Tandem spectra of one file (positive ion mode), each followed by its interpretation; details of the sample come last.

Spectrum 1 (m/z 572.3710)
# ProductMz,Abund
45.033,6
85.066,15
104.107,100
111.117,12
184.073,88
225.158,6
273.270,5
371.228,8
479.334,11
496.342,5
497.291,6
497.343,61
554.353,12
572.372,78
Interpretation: lysophosphatidylcholine; LPC 22:4; C30H54NO7P; [M+H]+. Retention 6.3 min.
Peaks: 45.033: C2H5O+; 104.107: C5H14NO+; 111.117: C8H15+; 572.372: precursor

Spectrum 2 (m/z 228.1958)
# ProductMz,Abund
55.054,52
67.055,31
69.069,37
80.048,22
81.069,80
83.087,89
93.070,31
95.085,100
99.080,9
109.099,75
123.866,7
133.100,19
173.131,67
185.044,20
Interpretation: The ion is C13H26NO2+. (p = 1.00). Retention 6.7 min.
Peaks: 55.054: C4H7+; 67.055: C5H7+; 69.069: C5H9+; 81.069: C6H9+; 93.070: C7H9+; 95.085: C7H11+; 99.080: C6H11O+

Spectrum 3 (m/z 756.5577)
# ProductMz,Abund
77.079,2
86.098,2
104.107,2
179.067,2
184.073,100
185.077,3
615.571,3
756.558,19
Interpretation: Ion C42H79NO8P+, likely [M+H]+ of C42H78NO8P; structure open. (p = 0.97). Retention 7.1 min.

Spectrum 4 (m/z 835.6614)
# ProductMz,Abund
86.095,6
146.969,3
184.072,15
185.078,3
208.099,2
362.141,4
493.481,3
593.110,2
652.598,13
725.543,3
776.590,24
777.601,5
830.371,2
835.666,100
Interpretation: [M+Na]+ of SM 42:2;O2, C47H93N2O6P. (p = 0.90). Retention 8.0 min.
Peaks: 776.590: C44H84NNaO6P+ (C3H9N lost); 835.666: precursor

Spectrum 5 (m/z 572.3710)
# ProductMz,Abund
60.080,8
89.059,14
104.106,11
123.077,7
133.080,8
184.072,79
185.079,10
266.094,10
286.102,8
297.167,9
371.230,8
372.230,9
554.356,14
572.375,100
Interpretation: [M+H]+ of LPC 22:4, C30H54NO7P (rule-based lipid annotation). Retention 8.1 min.
Peaks: 60.080: C3H10N+; 104.106: C5H14NO+; 266.094: C13H17NO3P+; 372.230: C19H35NO4P+; 554.356: C30H53NO6P+ (H2O lost); 572.375: precursor

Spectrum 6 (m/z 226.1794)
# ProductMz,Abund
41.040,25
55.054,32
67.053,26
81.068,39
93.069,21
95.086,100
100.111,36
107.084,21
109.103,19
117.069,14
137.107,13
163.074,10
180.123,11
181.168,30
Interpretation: The ion is C13H24NO2+. (p = 0.96). Retention 8.7 min.
Peaks: 55.054: C4H7+; 67.053: C5H7+; 93.069: C7H9+; 95.086: C7H11+; 100.111: C6H14N+; 107.084: C8H11+; 117.069: C9H9+

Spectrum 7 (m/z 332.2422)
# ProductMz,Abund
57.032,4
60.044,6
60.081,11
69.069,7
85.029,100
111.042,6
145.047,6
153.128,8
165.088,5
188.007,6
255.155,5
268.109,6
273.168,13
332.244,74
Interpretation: [M+H]+ of CAR 10:0;O, C17H33NO5 (rule-based lipid annotation). Retention 8.8 min.
Peaks: 60.044: C2H6NO+; 60.081: C3H10N+; 69.069: C5H9+; 85.029: C4H5O2+; 273.168: C14H25O5+ (C3H9N lost); 332.244: precursor

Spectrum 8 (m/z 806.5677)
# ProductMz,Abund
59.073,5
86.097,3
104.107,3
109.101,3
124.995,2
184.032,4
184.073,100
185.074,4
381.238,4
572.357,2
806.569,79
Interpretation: PC 38:6, C46H80NO8P, [M+H]+; phosphatidylcholine by its class-specific fragments. Retention 9.1 min.

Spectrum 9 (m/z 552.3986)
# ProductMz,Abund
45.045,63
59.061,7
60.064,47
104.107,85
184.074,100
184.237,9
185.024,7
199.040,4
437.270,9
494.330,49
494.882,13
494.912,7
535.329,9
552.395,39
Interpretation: [M+H]+ of LPC 20:0, C28H58NO7P (rule-based lipid annotation). The spectrum gives chain length, not branching or attachment site. Retention 9.9 min.
Peaks: 104.107: C5H14NO+; 552.395: precursor

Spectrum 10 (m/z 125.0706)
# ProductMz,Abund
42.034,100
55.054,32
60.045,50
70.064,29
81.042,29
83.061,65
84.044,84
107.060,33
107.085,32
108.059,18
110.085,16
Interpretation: Tentative composition C6H9N2O+. (p = 0.89). Retention 19.8 min.
Peaks: 42.034: C2H4N+ (C4H5NO lost); 55.054: C4H7+ (C2H2N2O lost); 60.045: C2H6NO+ (C4H3N lost); 70.064: C4H8N+ (C2HNO lost); 83.061: C4H7N2+ (C2H2O lost); 84.044: C4H6NO+ (C2H3N lost); 107.060: C6H7N2+ (H2O lost)

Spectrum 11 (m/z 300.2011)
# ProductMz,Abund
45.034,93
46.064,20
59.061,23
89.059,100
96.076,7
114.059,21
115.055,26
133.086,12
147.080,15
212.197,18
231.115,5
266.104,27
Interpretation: The ion is C12H30NO7+. (p = 0.91). Retention 20.2 min.
Peaks: 45.034: C2H5O+; 89.059: C4H9O2+; 115.055: C9H7+; 133.086: C6H13O3+; 147.080: C10H11O+

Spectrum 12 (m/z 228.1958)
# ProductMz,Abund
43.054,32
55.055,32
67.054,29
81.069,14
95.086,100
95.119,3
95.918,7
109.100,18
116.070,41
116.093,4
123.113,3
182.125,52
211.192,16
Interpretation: The ion is C13H26NO2+. (p = 0.93). Retention 30.5 min.
Peaks: 43.054: C3H7+; 55.055: C4H7+; 67.054: C5H7+; 81.069: C6H9+; 95.086: C7H11+; 116.070: C5H10NO2+

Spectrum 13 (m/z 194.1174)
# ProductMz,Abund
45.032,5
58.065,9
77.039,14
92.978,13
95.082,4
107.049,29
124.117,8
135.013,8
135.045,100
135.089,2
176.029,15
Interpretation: The ion is C11H16NO2+. (p = 1.00). Retention 35.5 min.
Peaks: 45.032: C2H5O+; 58.065: C3H8N+; 77.039: C6H5+; 107.049: C7H7O+ (C4H9NO lost); 135.045: C8H7O2+ (C3H9N lost)

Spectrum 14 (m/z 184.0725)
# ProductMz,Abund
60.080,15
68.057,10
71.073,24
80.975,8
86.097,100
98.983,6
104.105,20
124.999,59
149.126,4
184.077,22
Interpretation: The ion is C5H15NO4P+. (p = 1.00). Retention 47.5 min.
Peaks: 60.080: C3H10N+; 86.097: C5H12N+ (H3PO4 lost); 98.983: H4O4P+ (C5H11N lost); 124.999: C2H6O4P+ (C3H9N lost)

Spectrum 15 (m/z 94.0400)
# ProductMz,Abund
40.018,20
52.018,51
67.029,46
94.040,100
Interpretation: Ion C4H4N3+, likely [M+H]+ of C4H3N3; structure open. (p = 0.98). Retention 85.5 min.
Peaks: 40.018: C2H2N+ (C2H2N2 lost); 52.018: C3H2N+ (CH2N2 lost); 67.029: C3H3N2+ (HCN lost); 94.040: precursor

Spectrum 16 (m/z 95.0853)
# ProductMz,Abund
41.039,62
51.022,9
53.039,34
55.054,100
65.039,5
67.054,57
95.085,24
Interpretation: The ion is C7H11+. (p = 1.00). Retention 102.1 min.
Peaks: 41.039: C3H5+ (C4H6 lost); 51.022: C4H3+ (C3H8 lost); 53.039: C4H5+ (C3H6 lost); 55.054: C4H7+ (C3H4 lost); 65.039: C5H5+ (C2H6 lost); 67.054: C5H7+ (C2H4 lost); 95.085: precursor

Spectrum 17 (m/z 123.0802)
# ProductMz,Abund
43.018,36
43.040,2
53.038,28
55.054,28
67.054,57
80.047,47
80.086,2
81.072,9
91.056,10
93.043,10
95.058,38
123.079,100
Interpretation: The ion is C8H11O+. (p = 0.97). Retention 102.2 min.
Peaks: 43.018: C2H3O+ (C6H8 lost); 53.038: C4H5+ (C4H6O lost); 55.054: C4H7+ (C4H4O lost); 67.054: C5H7+ (C3H4O lost); 123.079: precursor

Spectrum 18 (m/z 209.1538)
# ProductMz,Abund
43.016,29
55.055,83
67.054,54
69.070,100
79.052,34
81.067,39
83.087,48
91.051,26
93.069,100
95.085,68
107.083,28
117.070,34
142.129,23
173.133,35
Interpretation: The ion is C13H21O2+. (p = 1.00). Retention 106.4 min.
Peaks: 55.055: C4H7+; 67.054: C5H7+; 69.070: C5H9+; 93.069: C7H9+; 95.085: C7H11+; 173.133: C13H17+ (2 H2O lost)

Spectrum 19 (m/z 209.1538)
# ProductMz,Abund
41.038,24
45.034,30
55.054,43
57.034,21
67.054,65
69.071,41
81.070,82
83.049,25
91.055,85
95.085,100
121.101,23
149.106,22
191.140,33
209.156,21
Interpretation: The ion is C13H21O2+. (p = 1.00). Retention 107.6 min.
Peaks: 41.038: C3H5+; 45.034: C2H5O+; 55.054: C4H7+; 57.034: C3H5O+; 67.054: C5H7+; 81.070: C6H9+; 83.049: C5H7O+; 91.055: C7H7+; 95.085: C7H11+; 121.101: C9H13+ (C4H8O2 lost)
Chance of each structure for C13H20O2 [M+H]+: 0.24 CC(=O)C=CC12OC1(C)CCCC2(C)C; 0.05 Carvyl propionate, C=C(C)C1CC=C(C)C(OC(=O)CC)C1; 0.05 CC1(C)OC1CCC1=CCCC(C=O)C1; 0.66 other

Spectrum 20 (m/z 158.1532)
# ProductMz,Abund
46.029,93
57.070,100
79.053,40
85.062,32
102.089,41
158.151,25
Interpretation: Ion C9H20NO+, likely [M+H]+ of C9H19NO; structure open. (p = 0.91). Retention 112.6 min.
Peaks: 46.029: CH4NO+; 57.070: C4H9+; 79.053: C6H7+ (C3H13NO lost)
Chance of each structure for C9H19NO [M+H]+: 0.15 N,N-dibutylformamide, CCCCN(C=O)CCCC; 0.85 other

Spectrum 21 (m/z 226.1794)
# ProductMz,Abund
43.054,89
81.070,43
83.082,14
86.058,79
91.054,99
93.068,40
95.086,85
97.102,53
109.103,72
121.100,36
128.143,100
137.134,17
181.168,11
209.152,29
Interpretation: The ion is C13H24NO2+. (p = 0.95). Retention 113.4 min.
Peaks: 43.054: C3H7+; 81.070: C6H9+; 91.054: C7H7+; 95.086: C7H11+; 121.100: C9H13+; 128.143: C8H18N+ (C5H6O2 lost); 209.152: C13H21O2+ (NH3 lost)

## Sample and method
Sample origin: Homo sapiens
Mass spectrometer: 6545 Q-TOF LC/MS
Study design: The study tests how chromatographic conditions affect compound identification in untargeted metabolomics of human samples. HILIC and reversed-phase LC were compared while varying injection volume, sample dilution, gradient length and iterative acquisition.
Dose: 10 uL injection
Study: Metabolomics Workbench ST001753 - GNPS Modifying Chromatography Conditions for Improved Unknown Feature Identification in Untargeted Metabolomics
